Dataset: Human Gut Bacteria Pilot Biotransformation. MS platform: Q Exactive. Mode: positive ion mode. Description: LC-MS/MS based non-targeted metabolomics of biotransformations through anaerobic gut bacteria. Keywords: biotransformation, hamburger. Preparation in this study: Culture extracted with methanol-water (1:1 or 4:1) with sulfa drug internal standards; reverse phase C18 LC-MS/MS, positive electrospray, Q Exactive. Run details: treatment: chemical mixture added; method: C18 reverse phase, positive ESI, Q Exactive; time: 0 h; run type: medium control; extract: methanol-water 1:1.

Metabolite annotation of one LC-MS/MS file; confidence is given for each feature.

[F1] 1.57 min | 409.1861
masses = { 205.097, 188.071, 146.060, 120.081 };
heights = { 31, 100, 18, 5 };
ann = ["C11H13N2O2+", "C11H10NO2+", "C9H8NO+", "C8H10N+"]
What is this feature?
Ion formula C22H25N4O4+; adduct and structure open.
Structure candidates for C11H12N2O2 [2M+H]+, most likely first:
- Tryptophan, NC(Cc1c[nH]c2ccccc12)C(=O)O (30%)
- other (70%)

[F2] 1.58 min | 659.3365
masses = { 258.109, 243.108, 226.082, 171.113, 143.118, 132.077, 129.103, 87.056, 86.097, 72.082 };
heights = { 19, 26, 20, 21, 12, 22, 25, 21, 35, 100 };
ann = ["C10H16N3O5+", "C8H19O8+", "C9H12N3O4+", "C8H15N2O2+", "C7H15N2O+", "C4H10N3O2+", "C6H13N2O+", "C3H7N2O+", "C5H12N+", "C4H10N+"]
Annotation?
C27H47N8O11+; most likely C27H46N8O11 as [M+H]+. No structure assigned.

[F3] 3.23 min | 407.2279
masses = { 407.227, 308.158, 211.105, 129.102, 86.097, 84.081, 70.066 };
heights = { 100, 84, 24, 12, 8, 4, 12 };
ann = ["C18H32N4NaO5+ (precursor)", "C13H23N3NaO4+ (loss of C5H9NO)", "C8H16N2NaO3+", "C6H13N2O+", "C5H12N+", "C5H10N+", "C4H8N+"]
What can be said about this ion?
C18H32N4NaO5+; most likely C18H32N4O5 as [M+Na]+. No structure assigned.
Structure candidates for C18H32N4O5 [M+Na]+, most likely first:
- CCC(C)C(N)C(=O)NCC(=O)N1CCCC1C(=O)NC(C(=O)O)C(C)C (in silico) (12%)
- CC(C)CC(N)C(=O)NCC(=O)N1CCCC1C(=O)NC(C(=O)O)C(C)C (in silico) (12%)
- other (76%)

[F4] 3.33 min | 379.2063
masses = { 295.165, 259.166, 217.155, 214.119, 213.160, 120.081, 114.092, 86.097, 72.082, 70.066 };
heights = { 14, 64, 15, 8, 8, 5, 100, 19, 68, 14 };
ann = ["C15H23N2O4+ (loss of CH8O4)", "C12H23N2O4+", "C10H21N2O3+", "", "C11H21N2O2+", "C8H10N+", "C6H12NO+", "C5H12N+", "C4H10N+", "C4H8N+"]
Best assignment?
C16H31N2O8+; most likely C16H30N2O8 as [M+H]+. No structure assigned.

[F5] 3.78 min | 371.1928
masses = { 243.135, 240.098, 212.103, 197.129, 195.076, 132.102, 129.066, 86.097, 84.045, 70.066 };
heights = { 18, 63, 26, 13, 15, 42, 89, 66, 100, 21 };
ann = ["C11H19N2O4+", "C10H14N3O4+", "C9H14N3O3+", "C10H17N2O2+", "C9H11N2O3+", "C6H14NO2+", "C5H9N2O2+", "C5H12N+", "C4H6NO+", "C4H8N+"]
Annotation?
C16H27N4O6+; most likely C16H26N4O6 as [M+H]+. No structure assigned.
Structure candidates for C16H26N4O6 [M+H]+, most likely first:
- CC(C)CC(NC(=O)C(CCC(N)=O)NC(=O)C1CCC(=O)N1)C(=O)O (in silico) (9%)
- CCC(C)C(NC(=O)C(CCC(N)=O)NC(=O)C1CCC(=O)N1)C(=O)O (in silico) (3%)
- other (88%)

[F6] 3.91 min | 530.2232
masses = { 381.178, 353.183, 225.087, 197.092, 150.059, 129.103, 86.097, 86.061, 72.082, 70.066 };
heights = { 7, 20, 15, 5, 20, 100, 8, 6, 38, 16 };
ann = ["", "C16H25N4O5+", "C10H13N2O4+", "C9H13N2O3+", "", "C6H13N2O+", "C5H12N+", "C4H8NO+", "C4H10N+", "C4H8N+"]
Which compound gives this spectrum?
Ion formula C23H33N5NaO8+; adduct and structure open. This ion alone may not settle the call.

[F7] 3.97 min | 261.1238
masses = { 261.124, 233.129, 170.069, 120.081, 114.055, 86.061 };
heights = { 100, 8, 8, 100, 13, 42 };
ann = ["C14H17N2O3+ (precursor)", "", "", "C8H10N+", "C5H8NO2+", "C4H8NO+"]
What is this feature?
Tentative: cyclo(-L-Phe-D-6-Hyp) (C14H16N2O3, [M+H]+), O=C1C(Cc2ccccc2)NC(=O)C2(O)CCCN12, or a close isomer. The isomer cyclo(Phe-4-Hyp) (O=C1NC(Cc2ccccc2)C(=O)N2CC(O)CC12) fits about as well.

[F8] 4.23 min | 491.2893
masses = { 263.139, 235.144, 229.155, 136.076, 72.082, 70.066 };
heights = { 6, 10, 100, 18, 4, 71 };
ann = ["C14H19N2O3+", "C13H19N2O2+", "C11H21N2O3+", "C8H10NO+", "C4H10N+", "C4H8N+"]
Which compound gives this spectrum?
Ion formula C25H39N4O6+; adduct and structure open.

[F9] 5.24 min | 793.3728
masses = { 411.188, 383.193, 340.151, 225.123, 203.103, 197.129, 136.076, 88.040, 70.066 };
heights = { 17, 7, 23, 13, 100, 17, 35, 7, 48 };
ann = ["", "C17H27N4O6+", "C15H22N3O6+", "C11H17N2O3+", "C8H15N2O4+", "C10H17N2O2+", "C8H10NO+", "C3H6NO2+", "C4H8N+"]
Annotation?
C35H53N8O13+; most likely C35H49N7O13 as [M+NH4]+. No structure assigned.
Structure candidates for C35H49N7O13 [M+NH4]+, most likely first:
- CC(C)CC(NC(=O)C1CCC(=O)N1)C(=O)NC(CC(=O)O)C(=O)NC(C)C(=O)NC(Cc1ccc(O)cc1)C(=O)N1CCCC1C(=O)NC(CO)C(=O)O (in silico) (11%)
- other (89%)

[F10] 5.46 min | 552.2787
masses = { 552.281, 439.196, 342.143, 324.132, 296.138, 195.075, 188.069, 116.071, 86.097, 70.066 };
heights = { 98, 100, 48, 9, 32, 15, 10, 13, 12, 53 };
ann = ["C27H39N5NaO6+ (precursor)", "C21H28N4NaO5+", "C16H21N3NaO4+", "", "C15H19N3NaO2+", "C7H12N2NaO3+", "C9H11NNaO2+", "C5H10NO2+", "C5H12N+", "C4H8N+"]
Best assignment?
C27H39N5NaO6+; most likely C27H39N5O6 as [M+Na]+. No structure assigned.
Structure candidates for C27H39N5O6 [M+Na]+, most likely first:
- CCC(C)C(NC(=O)C1CCCN1C(=O)C(Cc1ccccc1)NC(=O)CNC(=O)C1CCCN1)C(=O)O (in silico) (7%)
- CCC(C)C(NC(=O)C1CCCN1C(=O)C(Cc1ccccc1)NC(=O)C1CCCN1C(=O)CN)C(=O)O (4%)
- CC(C)CC(NC(=O)C1CCCN1C(=O)C(Cc1ccccc1)NC(=O)CNC(=O)C1CCCN1)C(=O)O (in silico) (3%)
- other (86%)

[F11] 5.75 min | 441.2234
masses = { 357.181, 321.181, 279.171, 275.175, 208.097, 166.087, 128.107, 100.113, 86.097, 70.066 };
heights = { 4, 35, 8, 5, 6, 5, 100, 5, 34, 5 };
ann = ["C20H25N2O4+ (loss of CH8O4)", "C17H25N2O4+", "C15H23N2O3+", "", "C11H14NO3+", "C9H12NO2+", "C7H14NO+", "C6H14N+", "C5H12N+", "C4H8N+"]
Which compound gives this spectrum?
C21H33N2O8+; most likely C21H32N2O8 as [M+H]+. No structure assigned.
Structure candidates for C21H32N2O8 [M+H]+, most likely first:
- CC(C)CC(NC1OC(CO)C(O)C(O)C1O)C(=O)NC(Cc1ccccc1)C(=O)O (in silico) (11%)
- other (89%)

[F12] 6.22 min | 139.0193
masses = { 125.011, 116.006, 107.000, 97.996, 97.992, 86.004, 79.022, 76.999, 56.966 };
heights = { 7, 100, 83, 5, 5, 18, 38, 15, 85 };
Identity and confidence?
Unknown.

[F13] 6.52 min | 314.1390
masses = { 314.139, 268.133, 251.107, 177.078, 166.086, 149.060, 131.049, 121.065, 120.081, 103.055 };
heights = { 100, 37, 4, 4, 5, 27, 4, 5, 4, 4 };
ann = ["C18H20NO4+ (precursor)", "C17H18NO2+ (loss of CH2O2)", "C17H15O2+ (loss of CH5NO2)", "C10H11NO2+•", "C9H12NO2+", "C9H9O2+", "C9H7O+", "C8H9O+", "C8H10N+", "C8H7+"]
Best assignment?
Ion formula C18H20NO4+; adduct and structure open.

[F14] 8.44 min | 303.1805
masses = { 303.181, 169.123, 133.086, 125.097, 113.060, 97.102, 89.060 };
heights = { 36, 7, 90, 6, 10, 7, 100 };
ann = ["C15H27O6+ (precursor)", "C10H17O2+", "C6H13O3+", "C8H13O+", "C6H9O2+", "C7H13+", "C4H9O2+"]
What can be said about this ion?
Ion formula C15H27O6+; adduct and structure open.

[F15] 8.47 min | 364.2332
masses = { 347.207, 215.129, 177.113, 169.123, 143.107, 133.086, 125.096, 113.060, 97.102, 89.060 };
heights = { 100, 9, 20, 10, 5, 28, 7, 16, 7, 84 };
ann = ["C17H31O7+ (loss of NH3)", "C11H19O4+", "C8H17O4+", "C10H17O2+", "C8H15O2+", "C6H13O3+", "C8H13O+", "C6H9O2+", "C7H13+", "C4H9O2+"]
What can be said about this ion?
Ion formula probably C17H34NO7+.

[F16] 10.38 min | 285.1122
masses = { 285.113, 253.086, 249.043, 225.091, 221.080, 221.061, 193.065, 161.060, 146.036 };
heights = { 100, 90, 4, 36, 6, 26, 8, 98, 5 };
ann = ["C17H17O4+ (precursor)", "C16H13O3+ (loss of CH4O)", "", "C15H13O2+ (loss of C2H4O2)", "C12H13O4+ (loss of C5H4)", "C15H9O2+ (loss of C2H8O2)", "C14H9O+ (loss of C3H8O3)", "C10H9O2+", ""]
What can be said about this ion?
Ion formula C17H17O4+; adduct and structure open.

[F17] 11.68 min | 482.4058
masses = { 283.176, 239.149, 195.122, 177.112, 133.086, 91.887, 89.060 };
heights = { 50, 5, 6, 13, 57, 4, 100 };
ann = ["C12H27O7+", "C10H23O6+", "C8H19O5+", "", "", "", ""]
Which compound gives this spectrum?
C25H56NO7+; most likely C25H52O7 as [M+NH4]+. No structure assigned.
Structure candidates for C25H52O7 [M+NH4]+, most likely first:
- CCCCCCCCCCCCCOCCOCCOCCOCCOCCOCCO (28%)
- CCCCCCCCCCCC(C)OCCOCCOCCOCCOCCOCCO (in silico) (6%)
- other (66%)

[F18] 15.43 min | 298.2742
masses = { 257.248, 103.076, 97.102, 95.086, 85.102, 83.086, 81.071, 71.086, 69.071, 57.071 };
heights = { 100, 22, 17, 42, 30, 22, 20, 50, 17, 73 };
ann = ["C16H33O2+ (loss of C2H3N)", "C5H11O2+", "C7H13+", "C7H11+", "C6H13+", "C6H11+", "C6H9+", "C5H11+", "C5H9+", "C4H9+"]
Annotation?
Ion formula C18H36NO2+; adduct and structure open.
